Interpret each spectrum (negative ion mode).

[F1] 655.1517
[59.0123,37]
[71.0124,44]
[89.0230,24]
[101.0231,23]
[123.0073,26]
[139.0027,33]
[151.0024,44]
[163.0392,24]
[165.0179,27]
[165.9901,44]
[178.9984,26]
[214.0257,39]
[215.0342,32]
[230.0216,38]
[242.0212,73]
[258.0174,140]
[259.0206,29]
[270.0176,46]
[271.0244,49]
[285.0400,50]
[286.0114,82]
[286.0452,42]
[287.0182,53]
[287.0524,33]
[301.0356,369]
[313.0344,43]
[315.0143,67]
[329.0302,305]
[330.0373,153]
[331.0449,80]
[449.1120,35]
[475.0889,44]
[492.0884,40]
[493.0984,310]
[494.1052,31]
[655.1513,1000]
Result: C28H31O18-; most likely C28H32O18 as [M-H]-. No structure assigned. Class: Flavonoids. CE 27.5.
Chance of each structure for C28H32O18 [M-H]-: COc1cc(-c2oc3c(OC4OC(CO)C(O)C(O)C4O)c(O)cc(O)c3c(=O)c2OC2OC(CO)C(O)C(O)C2O)ccc1O (in silico): 0.07; COc1cc(-c2oc3c(O)c(O)cc(O)c3c(=O)c2OC2OC(CO)C(O)C(O)C2O)ccc1OC1OC(CO)C(O)C(O)C1O (in silico): 0.03; other: 0.90
Peak formulas, by exact mass: 285.0400 C15H9O6-; 301.0356 C15H9O7-; 329.0302 C16H9O8-; 475.0889 C22H19O12-; 493.0984 C22H21O13-; 655.1513 precursor

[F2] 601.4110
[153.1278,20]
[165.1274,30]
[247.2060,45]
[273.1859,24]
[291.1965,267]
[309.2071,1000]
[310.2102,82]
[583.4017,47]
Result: The ion is C36H57O7-. CE 27.5.
Peak formulas, by exact mass: 291.1965 C18H27O3-; 309.2071 C18H29O4-; 583.4017 C36H55O6- (loss of H2O)

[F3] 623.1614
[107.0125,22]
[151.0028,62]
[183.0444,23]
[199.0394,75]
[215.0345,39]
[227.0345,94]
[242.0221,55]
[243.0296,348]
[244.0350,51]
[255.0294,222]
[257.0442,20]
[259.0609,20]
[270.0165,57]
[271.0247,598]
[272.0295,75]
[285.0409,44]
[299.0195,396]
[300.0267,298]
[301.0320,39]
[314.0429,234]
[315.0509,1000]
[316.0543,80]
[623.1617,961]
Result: Putatively isorhamnetin-3-O-rutinoside (C28H32O16, [M-H]-): COc1cc(-c2oc3cc(O)cc(O)c3c(=O)c2OC2OC(COC3OC(C)C(O)C(O)C3O)C(O)C(O)C2O)ccc1O Ambiguous: COc1cc(-c2oc3cc(O)cc(O)c3c(=O)c2OCC2OC(OC3OC(C)C(O)C(O)C3O)C(O)C(O)C2O)ccc1O fits too. Class: Phenylpropanoids and polyketides / Flavonoids. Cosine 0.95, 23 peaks. CE 27.5.
Peak formulas, by exact mass: 183.0444 C12H7O2-; 199.0394 C12H7O3-; 215.0345 C12H7O4-; 227.0345 C13H7O4-; 243.0296 C13H7O5-; 259.0609 C14H11O5-; 285.0409 C15H9O6-; 314.0429 C16H10O7-•; 315.0509 C16H11O7-; 623.1617 precursor

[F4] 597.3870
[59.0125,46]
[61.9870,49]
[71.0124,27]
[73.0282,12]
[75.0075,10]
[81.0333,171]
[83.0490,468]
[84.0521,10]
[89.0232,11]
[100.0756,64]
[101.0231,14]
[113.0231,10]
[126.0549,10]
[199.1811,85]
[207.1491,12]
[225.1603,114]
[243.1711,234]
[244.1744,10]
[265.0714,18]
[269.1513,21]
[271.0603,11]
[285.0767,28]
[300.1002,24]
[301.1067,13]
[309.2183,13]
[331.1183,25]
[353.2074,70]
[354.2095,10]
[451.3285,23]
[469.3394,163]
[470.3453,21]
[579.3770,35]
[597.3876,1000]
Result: The ion is C30H53N4O8-. Class: Fatty Acyls. CE 27.5.
Peak formulas, by exact mass: 81.0333 C3H3N3-•; 199.1811 C11H23N2O-; 225.1603 C12H21N2O2-; 243.1711 C12H23N2O3-; 269.1513 C13H21N2O4-; 285.0767 C16H13O5-; 300.1002 C15H14N3O4-; 469.3394 C24H45N4O5-; 579.3770 C30H51N4O7- (loss of H2O); 597.3876 precursor

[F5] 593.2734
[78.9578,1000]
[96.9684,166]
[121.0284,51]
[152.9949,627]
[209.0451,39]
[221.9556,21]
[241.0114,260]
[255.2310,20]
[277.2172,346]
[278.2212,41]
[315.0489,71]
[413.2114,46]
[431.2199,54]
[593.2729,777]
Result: lysophosphatidylinositol; LPI 18:3; C27H47O12P; [M-H]-. Double-bond position and branching are not determined. CE 27.5.
Peak formulas, by exact mass: 241.0114 C6H10O8P-; 277.2172 C18H29O2-; 315.0489 C9H16O10P-; 413.2114 C21H34O6P-; 431.2199 C21H36O7P-; 593.2729 precursor

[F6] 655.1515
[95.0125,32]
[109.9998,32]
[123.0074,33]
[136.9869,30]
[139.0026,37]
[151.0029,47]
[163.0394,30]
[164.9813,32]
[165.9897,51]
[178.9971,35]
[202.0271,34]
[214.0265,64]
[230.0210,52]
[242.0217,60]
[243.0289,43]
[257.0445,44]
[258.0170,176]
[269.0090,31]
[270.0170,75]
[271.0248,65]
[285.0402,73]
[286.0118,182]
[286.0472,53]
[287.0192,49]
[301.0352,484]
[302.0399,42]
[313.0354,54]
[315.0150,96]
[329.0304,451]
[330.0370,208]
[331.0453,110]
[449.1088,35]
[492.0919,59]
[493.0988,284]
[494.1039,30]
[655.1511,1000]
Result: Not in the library, but it fragments like Limocitrin 3-O-sophoroside (COc1cc(-c2oc3c(OC)c(O)cc(O)c3c(=O)c2OC2OC(CO)C(O)C(O)C2OC2OC(CO)C(O)C(O)C2O)ccc1O) offset by -14.0157 = -CH2. Likely C28H32O18, observed as [M-H]-. The link is tentative. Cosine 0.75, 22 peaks. CE 27.5.
Peak formulas, by exact mass: 163.0394 C9H7O3-; 285.0402 C15H9O6-; 301.0352 C15H9O7-; 329.0304 C16H9O8-; 655.1511 precursor

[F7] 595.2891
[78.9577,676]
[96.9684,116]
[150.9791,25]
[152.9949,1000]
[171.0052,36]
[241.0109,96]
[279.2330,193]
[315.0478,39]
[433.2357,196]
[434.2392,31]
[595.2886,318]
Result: [M-H]- of LPI 18:2, C27H49O12P (rule-based lipid annotation). Double-bond position and branching are not determined. CE 27.5.
Peak formulas, by exact mass: 279.2330 C18H31O2-; 433.2357 C21H38O7P-; 595.2886 precursor

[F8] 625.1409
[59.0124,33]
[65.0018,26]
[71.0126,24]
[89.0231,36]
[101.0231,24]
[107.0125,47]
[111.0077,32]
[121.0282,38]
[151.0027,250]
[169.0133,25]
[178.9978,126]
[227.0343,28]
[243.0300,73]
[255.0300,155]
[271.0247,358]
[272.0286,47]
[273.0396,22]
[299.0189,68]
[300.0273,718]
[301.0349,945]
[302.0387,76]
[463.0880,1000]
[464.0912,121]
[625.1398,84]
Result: Neutral formula C27H30O17 ([M-H]-); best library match Quercetin-3,4'-O-di-beta-glucoside, SMILES Oc1cc(O)cc2oc(-c3ccc(OC4OC(CO)C(O)C(O)C4O)c(O)c3)c(OC3OC(CO)C(O)C(O)C3O)c(=O)c12. Isomers are not excluded. Class: Phenylpropanoids and polyketides > Flavonoids. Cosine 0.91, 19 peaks. CE 27.5.
Peak formulas, by exact mass: 243.0300 C13H7O5-; 300.0273 C15H8O7-•; 301.0349 C15H9O7-; 463.0880 C21H19O12-; 625.1398 precursor

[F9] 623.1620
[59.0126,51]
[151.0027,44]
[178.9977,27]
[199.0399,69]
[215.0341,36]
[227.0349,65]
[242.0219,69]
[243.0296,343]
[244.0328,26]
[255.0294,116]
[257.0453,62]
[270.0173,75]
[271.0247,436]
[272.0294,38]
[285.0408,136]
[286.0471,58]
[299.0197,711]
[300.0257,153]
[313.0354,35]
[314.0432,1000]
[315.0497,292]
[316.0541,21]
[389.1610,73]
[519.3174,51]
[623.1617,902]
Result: isorhamnetin-3-O-rutinoside, COc1cc(-c2oc3cc(O)cc(O)c3c(=O)c2OC2OC(COC3OC(C)C(O)C(O)C3O)C(O)C(O)C2O)ccc1O or a close isomer (C28H32O16, [M-H]-). Class: Flavonoids. CE 27.5.
Chance of each structure for C28H32O16 [M-H]-: isorhamnetin-3-O-rutinoside, COc1cc(-c2oc3cc(O)cc(O)c3c(=O)c2OC2OC(COC3OC(C)C(O)C(O)C3O)C(O)C(O)C2O)ccc1O: 0.49; Isorhamnetin 3-O-neohesperidoside, COc1cc(-c2oc3cc(O)cc(O)c3c(=O)c2OC2OC(CO)C(O)C(O)C2OC2OC(C)C(O)C(O)C2O)ccc1O: 0.08; COc1cc(-c2oc3cc(O)cc(O)c3c(=O)c2OC2OC(CO)C(OC3OC(C)C(O)C(O)C3O)C(O)C2O)ccc1O: 0.05; other: 0.38
Peak formulas, by exact mass: 199.0399 C12H7O3-; 227.0349 C13H7O4-; 243.0296 C13H7O5-; 257.0453 C14H9O5-; 285.0408 C15H9O6-; 314.0432 C16H10O7-•; 389.1610 C21H25O7-; 623.1617 precursor

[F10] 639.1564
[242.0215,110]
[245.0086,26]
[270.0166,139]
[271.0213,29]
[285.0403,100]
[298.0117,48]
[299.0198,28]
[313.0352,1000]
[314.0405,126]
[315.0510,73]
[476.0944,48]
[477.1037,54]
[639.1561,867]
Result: Isorhamnetin-3,7-di-O-glucoside, COc1cc(-c2oc3cc(OC4OC(CO)C(O)C(O)C4O)cc(O)c3c(=O)c2OC2OC(CO)C(O)C(O)C2O)ccc1O or a close isomer (C28H32O17, [M-H]-). Class: Flavonoids. CE 27.5.
Chance of each structure for C28H32O17 [M-H]-: Isorhamnetin-3,7-di-O-glucoside, COc1cc(-c2oc3cc(OC4OC(CO)C(O)C(O)C4O)cc(O)c3c(=O)c2OC2OC(CO)C(O)C(O)C2O)ccc1O: 0.13; other: 0.87
Peak formulas, by exact mass: 285.0403 C15H9O6-; 313.0352 C16H9O7-; 315.0510 C16H11O7-; 477.1037 C22H21O12-; 639.1561 precursor

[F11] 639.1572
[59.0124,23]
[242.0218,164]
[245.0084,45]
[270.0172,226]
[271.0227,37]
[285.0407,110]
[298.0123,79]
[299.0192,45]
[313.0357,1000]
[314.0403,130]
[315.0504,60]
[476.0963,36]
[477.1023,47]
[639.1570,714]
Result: Isorhamnetin-3,7-di-O-glucoside, COc1cc(-c2oc3cc(OC4OC(CO)C(O)C(O)C4O)cc(O)c3c(=O)c2OC2OC(CO)C(O)C(O)C2O)ccc1O or a close isomer (C28H32O17, [M-H]-). Class: Flavonoids. CE 27.5.
Chance of each structure for C28H32O17 [M-H]-: Isorhamnetin-3,7-di-O-glucoside, COc1cc(-c2oc3cc(OC4OC(CO)C(O)C(O)C4O)cc(O)c3c(=O)c2OC2OC(CO)C(O)C(O)C2O)ccc1O: 0.13; other: 0.87
Peak formulas, by exact mass: 285.0407 C15H9O6-; 313.0357 C16H9O7-; 315.0504 C16H11O7-; 639.1570 precursor

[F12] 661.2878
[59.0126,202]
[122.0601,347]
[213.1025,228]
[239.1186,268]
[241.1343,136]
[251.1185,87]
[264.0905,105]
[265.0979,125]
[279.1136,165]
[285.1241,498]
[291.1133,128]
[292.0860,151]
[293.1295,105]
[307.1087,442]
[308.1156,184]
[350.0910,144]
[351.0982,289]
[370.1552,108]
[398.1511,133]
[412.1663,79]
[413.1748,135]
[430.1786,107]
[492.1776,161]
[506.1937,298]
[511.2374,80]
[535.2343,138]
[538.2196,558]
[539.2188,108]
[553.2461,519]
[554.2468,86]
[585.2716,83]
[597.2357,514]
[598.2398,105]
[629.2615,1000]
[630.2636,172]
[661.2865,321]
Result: C35H41N4O9-; most likely C35H42N4O9 as [M-H]-. No structure assigned. CE 27.5.
Peak formulas, by exact mass: 122.0601 C5H6N4-•; 239.1186 C15H15N2O-; 241.1343 C15H17N2O-; 251.1185 C16H15N2O-; 264.0905 C16H12N2O2-•; 265.0979 C16H13N2O2-; 279.1136 C17H15N2O2-; 285.1241 C16H17N2O3-; 291.1133 C18H15N2O2-; 292.0860 C17H12N2O3-•; 293.1295 C18H17N2O2-; 307.1087 C18H15N2O3-; 350.0910 C19H14N2O5-•; 351.0982 C19H15N2O5-; 398.1511 C24H20N3O3-; 412.1663 C25H22N3O3-; 413.1748 C25H23N3O3-•; 430.1786 C25H24N3O4-; 492.1776 C26H26N3O7-; 506.1937 C27H28N3O7-; 538.2196 C28H32N3O8-; 539.2188 C32H31N2O6-; 585.2716 C33H37N4O6- (loss of C2H4O3); 597.2357 C33H33N4O7- (loss of C2H8O2); 629.2615 C34H37N4O8- (loss of CH4O); 661.2865 precursor

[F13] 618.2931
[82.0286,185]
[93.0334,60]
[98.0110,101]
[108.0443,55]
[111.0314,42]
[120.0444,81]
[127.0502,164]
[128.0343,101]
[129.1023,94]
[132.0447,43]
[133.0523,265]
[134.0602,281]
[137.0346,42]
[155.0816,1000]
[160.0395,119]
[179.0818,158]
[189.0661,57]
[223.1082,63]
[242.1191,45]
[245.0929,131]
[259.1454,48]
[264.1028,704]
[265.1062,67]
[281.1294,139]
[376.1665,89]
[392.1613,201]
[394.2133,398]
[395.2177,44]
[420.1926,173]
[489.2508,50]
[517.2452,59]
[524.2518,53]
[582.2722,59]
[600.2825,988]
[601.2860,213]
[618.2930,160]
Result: C33H40N5O7-; most likely C33H41N5O7 as [M-H]-. No structure assigned. CE 27.5.
Peak formulas, by exact mass: 133.0523 C6H5N4-; 134.0602 C6H6N4-•; 155.0816 C5H9N5O-•; 160.0395 C7H4N4O-•; 179.0818 C7H9N5O-•; 223.1082 C11H15N2O3-; 242.1191 C15H16NO2-; 245.0929 C13H13N2O3-; 259.1454 C15H19N2O2-; 264.1028 C17H14NO2-; 281.1294 C17H17N2O2-; 376.1665 C22H22N3O3-; 392.1613 C22H22N3O4-; 394.2133 C23H28N3O3-; 420.1926 C24H26N3O4-; 489.2508 C28H33N4O4-; 517.2452 C29H33N4O5-; 524.2518 C27H34N5O6- (loss of C6H6O); 582.2722 C33H36N5O5- (loss of 2 H2O); 600.2825 C33H38N5O6- (loss of H2O); 618.2930 precursor

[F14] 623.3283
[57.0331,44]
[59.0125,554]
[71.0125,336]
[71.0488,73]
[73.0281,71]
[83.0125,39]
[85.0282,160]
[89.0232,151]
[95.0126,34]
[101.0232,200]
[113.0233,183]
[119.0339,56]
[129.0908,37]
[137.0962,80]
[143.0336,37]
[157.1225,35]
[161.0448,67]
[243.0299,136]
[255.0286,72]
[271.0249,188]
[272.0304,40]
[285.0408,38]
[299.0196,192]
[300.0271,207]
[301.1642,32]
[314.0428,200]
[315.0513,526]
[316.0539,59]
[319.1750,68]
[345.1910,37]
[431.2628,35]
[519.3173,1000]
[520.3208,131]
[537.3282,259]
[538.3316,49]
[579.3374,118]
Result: C29H51O14-; most likely C29H52O14 as [M-H]-. No structure assigned. CE 27.5.
Peak formulas, by exact mass: 161.0448 C6H9O5-; 243.0299 C13H7O5-; 300.0271 C15H8O7-•; 314.0428 C16H10O7-•; 315.0513 C16H11O7-; 519.3173 C26H47O10-; 537.3282 C26H49O11- (loss of C3H2O3)

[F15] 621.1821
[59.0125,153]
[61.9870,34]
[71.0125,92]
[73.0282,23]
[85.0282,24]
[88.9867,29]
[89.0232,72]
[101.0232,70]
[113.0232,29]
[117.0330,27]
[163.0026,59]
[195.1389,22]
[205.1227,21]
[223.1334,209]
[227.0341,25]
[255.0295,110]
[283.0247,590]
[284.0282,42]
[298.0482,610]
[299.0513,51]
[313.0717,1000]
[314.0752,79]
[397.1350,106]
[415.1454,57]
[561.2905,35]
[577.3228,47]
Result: C29H33O15-; most likely C29H34O15 as [M-H]-. No structure assigned. CE 27.5.
Peak formulas, by exact mass: 223.1334 C13H19O3-; 298.0482 C16H10O6-•; 313.0717 C17H13O6-; 397.1350 C15H25O12-

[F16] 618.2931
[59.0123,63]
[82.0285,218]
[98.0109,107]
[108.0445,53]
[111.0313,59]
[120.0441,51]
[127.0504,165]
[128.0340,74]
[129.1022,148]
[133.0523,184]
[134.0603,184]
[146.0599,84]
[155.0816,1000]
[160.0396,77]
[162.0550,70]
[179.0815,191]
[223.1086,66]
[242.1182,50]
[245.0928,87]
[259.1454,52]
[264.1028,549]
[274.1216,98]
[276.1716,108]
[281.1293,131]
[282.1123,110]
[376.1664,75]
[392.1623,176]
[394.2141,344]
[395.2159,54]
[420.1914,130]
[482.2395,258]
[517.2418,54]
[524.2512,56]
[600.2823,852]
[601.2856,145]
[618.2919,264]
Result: C33H40N5O7-; most likely C33H41N5O7 as [M-H]-. No structure assigned. CE 27.5.
Peak formulas, by exact mass: 133.0523 C6H5N4-; 134.0603 C6H6N4-•; 155.0816 C5H9N5O-•; 179.0815 C7H9N5O-•; 223.1086 C11H15N2O3-; 242.1182 C15H16NO2-; 245.0928 C13H13N2O3-; 259.1454 C15H19N2O2-; 264.1028 C17H14NO2-; 276.1716 C15H22N3O2-; 281.1293 C17H17N2O2-; 282.1123 C15H14N4O2-•; 376.1664 C22H22N3O3-; 392.1623 C22H22N3O4-; 394.2141 C23H28N3O3-; 420.1914 C21H28N2O7-•; 524.2512 C27H34N5O6- (loss of C6H6O); 600.2823 C33H38N5O6- (loss of H2O); 618.2919 precursor

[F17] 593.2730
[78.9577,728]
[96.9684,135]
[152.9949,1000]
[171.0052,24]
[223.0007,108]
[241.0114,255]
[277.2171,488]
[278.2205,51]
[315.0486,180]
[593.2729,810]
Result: Level 3: LPI 18:3 | C27H47O12P | [M-H]-. CE 27.5.
Peak formulas, by exact mass: 223.0007 C6H8O7P-; 241.0114 C6H10O8P-; 277.2171 C18H29O2-; 315.0486 C9H16O10P-; 593.2729 precursor

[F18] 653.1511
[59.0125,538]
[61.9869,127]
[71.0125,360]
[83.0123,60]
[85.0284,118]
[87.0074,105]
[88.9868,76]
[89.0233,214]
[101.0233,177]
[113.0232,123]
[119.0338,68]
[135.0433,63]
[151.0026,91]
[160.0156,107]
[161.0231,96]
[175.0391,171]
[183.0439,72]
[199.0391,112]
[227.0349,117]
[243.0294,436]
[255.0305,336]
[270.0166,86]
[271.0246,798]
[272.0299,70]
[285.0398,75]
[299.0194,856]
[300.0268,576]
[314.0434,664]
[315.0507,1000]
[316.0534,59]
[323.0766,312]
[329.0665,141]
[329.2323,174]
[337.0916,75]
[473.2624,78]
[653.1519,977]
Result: The ion is C32H29O15-. Class: Flavonoids. CE 27.5.
Peak formulas, by exact mass: 227.0349 C13H7O4-; 243.0294 C13H7O5-; 314.0434 C16H10O7-•; 315.0507 C16H11O7-; 323.0766 C15H15O8-; 329.0665 C17H13O7-; 653.1519 precursor

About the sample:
Organism listed for the study: Opuntia dillenii
Acquired on: Q Exactive
Dataset: Reference metabolome of Opuntia dillenii, several tissues, redundant spectra removed
